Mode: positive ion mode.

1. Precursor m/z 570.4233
> 33 % | 86.092 / 199.180 [C11H23N2O+] / 227.175 [C12H23N2O2+]
8–33 % | 123.038 / 185.165 [C10H21N2O+] / 200.187 [C9H22N5+] / 213.160 [C11H21N2O2+] / 228.179 / 340.259 [C18H34N3O3+]
≤ 8 % | 72.073 / 130.998 / 186.167 / 214.164 / 231.167 / 326.240 [C12H32N5O5+] / 327.141 / 341.258 / 440.340
Interpretation: Likely formula C29H55N5O6 ([M+H]+, ion C29H56N5O6+). Retention time: 5.1 min.

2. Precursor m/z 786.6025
> 33 % | 184.072 [C5H15NO4P+] / 605.551 [C39H73O4+]
8–33 % | 606.554
≤ 8 % | 95.084 / 123.040 / 124.993 / 137.055 / 185.074 / 197.078 / 223.096 / 247.240 / 249.148 / 265.255 / 267.269 [C18H35O+] / 339.289 / 341.306 [C21H41O3+] / 342.310 / 352.282 [C21H38NO3+] / 354.302 / 425.219 / 603.526 / 786.606 [C44H85NO8P+ precursor]
Interpretation: [M+H]+ of PC 36:2, C44H84NO8P (rule-based lipid annotation). Retention time: 7.7 min.

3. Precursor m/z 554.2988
> 33 % | 120.078 / 165.101 [C9H13N2O+]
8–33 % | 86.092 / 121.081 / 166.085 [C9H12NO2+] / 259.107 [C14H15N2O3+] / 276.134 [C14H18N3O3+]
≤ 8 % | 84.040 / 166.103 / 167.087 / 186.090 [C12H12NO+] / 196.144 / 197.125 [C5H17N4O4+] / 214.085 / 214.153 / 242.082 [C14H12NO3+] / 243.080 / 248.138 / 277.141 / 279.172 / 389.219 / 390.205
Interpretation: Likely formula C29H39N5O6 ([M+H]+, ion C29H40N5O6+). Retention time: 4.8 min.
Structure candidates for C29H39N5O6 [M+H]+, most likely first: CC(C)CC(NC(=O)C(CCC(N)=O)NC(=O)C(N)Cc1ccccc1)C(=O)NC(Cc1ccccc1)C(=O)O (in silico) (0.11); CCC(C)C(NC(=O)C(CCC(N)=O)NC(=O)C(N)Cc1ccccc1)C(=O)NC(Cc1ccccc1)C(=O)O (in silico) (0.06); something else (0.83)

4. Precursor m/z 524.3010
> 33 % | 184.072 [C5H15NO4P+] / 339.290 [C21H39O3+]
8–33 % | 88.036 / 95.081 / 98.979 / 124.997 / 155.007 / 221.113 / 340.295 / 341.306 [C21H41O3+] / 352.281 [C21H38NO3+]
≤ 8 % | 86.091 / 109.096 / 123.039 / 137.056 / 149.133 [C11H17+] / 181.082 / 237.098 / 251.122 / 279.116 / 335.177 / 354.300 [C21H40NO3+]
Interpretation: [M+H]+ of LPS 18:1, C24H46NO9P. Retention time: 7.8 min.

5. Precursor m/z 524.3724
> 33 % | 104.103 / 184.072 [C5H15NO4P+]
8–33 % | 86.092 / 124.996 / 341.306 [C21H41O3+]
≤ 8 % | 71.070 / 85.097 / 88.034 / 98.980 / 105.106 / 109.099 / 123.043 / 155.008 / 166.061 [C5H13NO3P+] / 173.017 / 185.076 / 258.112 / 267.267 / 342.308 / 354.302 / 507.363 / 524.372 [C26H55NO7P+ precursor]
Interpretation: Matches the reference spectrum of LPC 18:0: C26H54NO7P, ion [M+H]+. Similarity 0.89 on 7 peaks. Retention time: 8.5 min.

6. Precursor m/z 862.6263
> 33 % | 264.269 [C18H34N+]
8–33 % | 252.269 [C17H34N+] / 265.272 / 282.280 [C18H36NO+] / 520.511 [C34H66NO2+] / 521.514
≤ 8 % | 184.072 / 253.272 / 256.264 [C16H34NO+] / 266.277 / 283.283 / 490.499 [C33H64NO+] / 491.501 / 502.501 [C34H64NO+] / 503.504 / 504.515 [C34H66NO+] / 522.519 / 844.614 [C46H86NO12+ loss of H2O] / 845.619
Interpretation: Lipid Hex2Cer 18:1;O2/16:0 (C46H87NO13, [M+H]+), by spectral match. Double-bond positions are not determined. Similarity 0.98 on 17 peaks. Retention time: 11.5 min.

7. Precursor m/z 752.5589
> 33 % | 184.072 [C5H15NO4P+] / 361.275 [C23H37O3+]
8–33 % | 307.300 [C21H39O+] / 362.277 / 392.293
≤ 8 % | 81.066 / 95.082 / 97.060 / 105.064 / 119.083 / 121.097 / 123.039 / 124.998 / 131.084 [C10H11+] / 133.100 / 147.115 / 203.178 [C15H23+] / 294.317 [C20H40N+] / 330.280 [C22H36NO+] / 387.291 / 389.304 [C25H41O3+] / 613.554
Interpretation: Likely formula C43H78NO7P ([M+H]+, ion C43H79NO7P+). Class: Glycerophospholipids. Retention time: 11.1 min.

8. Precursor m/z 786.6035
> 33 % | 184.072 [C5H15NO4P+] / 605.549 [C39H73O4+]
8–33 % | 265.252 [C18H33O+] / 341.307 / 352.285 [C21H38NO3+] / 606.562
≤ 8 % | 95.083 / 97.065 [C6H9O+] / 97.100 [C7H13+] / 109.098 / 121.100 [C9H13+] / 123.041 / 135.111 / 137.057 / 185.070 / 223.095 [C12H15O4+] / 237.112 [C13H17O4+] / 603.534 [C39H71O4+] / 786.594 [C44H85NO8P+ precursor]
Interpretation: [M+H]+ of PC 36:2, C44H84NO8P (rule-based lipid annotation). Retention time: 7.2 min.

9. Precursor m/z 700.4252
> 33 % | 86.091 / 201.123 [C9H17N2O3+] / 229.117 / 242.151 / 342.205
8–33 % | 101.068 / 118.084 / 120.076 [C3H10N3O2+] / 197.128 [C10H17N2O2+] / 202.124 / 214.150 / 224.141 [C16H18N+] / 225.124 [C11H17N2O3+] / 230.123 [C8H16N5O3+] / 243.151 [C15H19N2O+] / 341.220 / 343.206 / 355.235 / 359.232 [C21H31N2O3+] / 470.262 [C21H36N5O7+]
≤ 8 % | 110.070 [C5H8N3+] / 297.178
Interpretation: Likely formula C32H57N7O10 ([M+H]+, ion C32H58N7O10+). Class: Carboxylic acids and derivatives. Retention time: 4.9 min.

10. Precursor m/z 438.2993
> 33 % | 266.286 [C18H36N+]
8–33 % | 155.007 / 267.288 / 284.297 [C18H38NO+] / 438.298 [C21H45NO6P+ precursor]
≤ 8 % | 84.076 / 97.061 / 98.980 / 109.100 / 121.055 / 123.039 / 142.025 / 193.081 / 209.075 / 221.115 / 267.121 / 268.291 / 285.297 / 309.170 / 364.263 [C18H39NO4P+ loss of C3H6O2] / 420.292
Interpretation: Likely formula C21H44NO6P ([M+H]+, ion C21H45NO6P+). Retention time: 7.9 min.

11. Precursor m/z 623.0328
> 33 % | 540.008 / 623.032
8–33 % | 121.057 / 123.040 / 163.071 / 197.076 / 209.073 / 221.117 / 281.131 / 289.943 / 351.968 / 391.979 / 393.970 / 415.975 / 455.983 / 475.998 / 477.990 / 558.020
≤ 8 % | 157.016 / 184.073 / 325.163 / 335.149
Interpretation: Not annotated. Retention time: 9.1 min.

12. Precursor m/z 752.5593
> 33 % | 184.072 [C5H15NO4P+] / 361.276
8–33 % | 91.049 / 93.067 / 95.081 / 107.081 / 119.083 / 121.098 / 133.100 [C10H13+] / 146.980 / 203.180 [C15H23+] / 294.317 [C20H40N+] / 307.302 / 362.276 / 389.308 / 392.294
≤ 8 % | 97.062 / 105.065 / 123.113 / 135.114 / 295.319 / 308.305
Interpretation: The ion is C43H79NO7P+. Retention time: 10.6 min.

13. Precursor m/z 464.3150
> 33 % | 292.302 [C20H38N+]
8–33 % | 123.038 / 293.304 / 310.310 [C20H40NO+] / 311.314 / 464.314 [C23H47NO6P+ precursor]
≤ 8 % | 81.065 / 84.078 / 98.983 [H4O4P+] / 123.077 / 155.011 [C3H8O5P+] / 173.018 / 193.085 [C11H13O3+] / 239.088 / 390.273 [C20H41NO4P+ loss of C3H6O2]
Interpretation: Likely formula C23H46NO6P ([M+H]+, ion C23H47NO6P+). Retention time: 8.1 min.
Structure candidates for C23H46NO6P [M+H]+, most likely first: CCCCCC=CCC=CCCCCCCCCNCCOP(=O)(O)OCC(O)CO (in silico) (0.14); something else (0.86)

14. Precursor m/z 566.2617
> 33 % | 159.090 [C10H11N2+] / 335.140 [C20H19N2O3+]
8–33 % | 160.095 / 187.106 [C8H15N2O3+]
≤ 8 % | 120.079 / 127.076 / 129.100 / 130.062 [C4H8N3O2+] / 132.076 [C4H10N3O2+] / 143.111 / 144.077 [C5H10N3O2+] / 161.097 / 170.058 / 171.111 [C8H15N2O2+] / 215.102 [C9H15N2O4+] / 289.130 / 309.115 / 322.133 / 336.147 [C18H18N5O2+] / 352.170 [C25H22NO+] / 353.173 / 401.182
Interpretation: Likely formula C29H35N5O7 ([M+H]+, ion C29H36N5O7+). Retention time: 4.6 min.
Structure candidates for C29H35N5O7 [M+H]+, most likely first: CC(C)C(NC(=O)C(N)CC(=O)O)C(=O)NC(Cc1c[nH]c2ccccc12)C(=O)NC(Cc1ccccc1)C(=O)O (in silico) (0.13); CC(C)C(N)C(=O)NC(CC(=O)O)C(=O)NC(Cc1c[nH]c2ccccc12)C(=O)NC(Cc1ccccc1)C(=O)O (in silico) (0.05); something else (0.82)

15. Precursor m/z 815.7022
> 33 % | 184.071 [C5H15NO4P+]
8–33 % | 123.038 / 138.052 / 168.062 / 207.996 / 264.268 [C18H34N+]
≤ 8 % | 125.056 / 137.057 / 184.043 / 185.071 / 186.077 / 197.079 / 204.087 / 221.117 [C13H17O3+] / 253.102 / 255.121 / 274.094 / 293.139 / 341.305 / 605.547 / 629.550 / 631.581
Interpretation: [M+H]+ of SM 42:1;O2, C47H95N2O6P (rule-based lipid annotation). Retention time: 8.4 min.

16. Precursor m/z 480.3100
> 33 % | 339.291 [C21H39O3+]
8–33 % | 97.097 / 121.100 [C9H13+] / 135.115 / 308.296 [C20H38NO+] / 340.294
≤ 8 % | 69.064 / 81.065 / 95.084 / 97.060 / 107.081 / 109.098 / 111.078 / 111.111 / 123.038 / 135.080 / 136.116 / 137.058 [C8H9O2+] / 165.051 / 193.079 / 237.109 [C13H17O4+] / 265.253 [C18H33O+]
Interpretation: lysophosphatidylethanolamine; LPE 18:1; C23H46NO7P; [M+H]+. Retention time: 7.8 min.

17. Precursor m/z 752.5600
> 33 % | 184.071 / 361.277 / 392.296 [C27H38NO+]
8–33 % | 79.048 / 93.066 / 95.082 / 97.060 / 109.097 / 119.080 / 121.098 / 123.038 / 129.051 / 133.098 / 203.182 / 269.227 [C20H29+] / 279.269 [C19H35O+] / 294.317 [C20H40N+] / 307.301 [C21H39O+] / 362.278 / 389.306 [C25H41O3+] / 393.297 / 611.543 [C41H71O3+]
Interpretation: The ion is C43H79NO7P+. Retention time: 9.6 min.

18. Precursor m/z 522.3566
> 33 % | 104.103 / 184.072 [C5H15NO4P+]
8–33 % | 86.093 / 124.996 / 339.291 / 522.359 [C26H53NO7P+ precursor]
≤ 8 % | 83.082 / 95.081 / 105.108 / 121.098 / 123.038 / 155.012 / 163.073 / 166.061 / 185.076 / 193.082 / 258.109 / 269.106 / 279.159 / 341.164 / 341.303 [C21H41O3+] / 504.348
Interpretation: The ion is C26H53NO7P+. Retention time: 8.0 min.

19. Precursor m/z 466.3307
> 33 % | 294.316 [C20H40N+]
8–33 % | 155.008 / 295.319 / 312.327 [C20H42NO+]
≤ 8 % | 65.034 / 83.081 / 84.077 / 98.978 / 123.037 / 142.020 / 149.131 / 153.049 / 193.082 / 209.082 / 223.097 / 296.325 / 313.331 / 314.337 / 392.290 [C20H43NO4P+ loss of C3H6O2] / 393.299 / 448.321 [C23H47NO5P+ loss of H2O] / 466.331 [C23H49NO6P+ precursor]
Interpretation: Likely formula C23H48NO6P ([M+H]+, ion C23H49NO6P+). Retention time: 8.7 min.
Structure candidates for C23H48NO6P [M+H]+, most likely first: CCCCCCCCC=CCCCCCCCCNCCOP(=O)(O)OCC(O)CO (in silico) (0.09); something else (0.91)

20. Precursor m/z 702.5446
> 33 % | 184.072 [C5H15NO4P+] / 339.291
8–33 % | 95.081 / 266.285 [C18H36N+] / 279.271 / 340.293 / 364.261
≤ 8 % | 81.066 / 83.079 / 97.060 / 97.096 / 109.097 / 111.112 / 121.097 / 123.037 / 135.114 / 137.055 / 265.254 [C18H33O+] / 267.288 / 308.295 [C20H38NO+] / 313.271 [C19H37O3+] / 341.298
Interpretation: The ion is C39H77NO7P+. Retention time: 11.0 min.

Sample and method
Sample origin: Homo sapiens
Acquired on: maXis
Material: sputum
Method: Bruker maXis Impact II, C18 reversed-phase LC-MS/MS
Extract: ethyl acetate and methanol
Clinical group: cystic fibrosis
Dataset: Longitudinal CF Sputum Samples
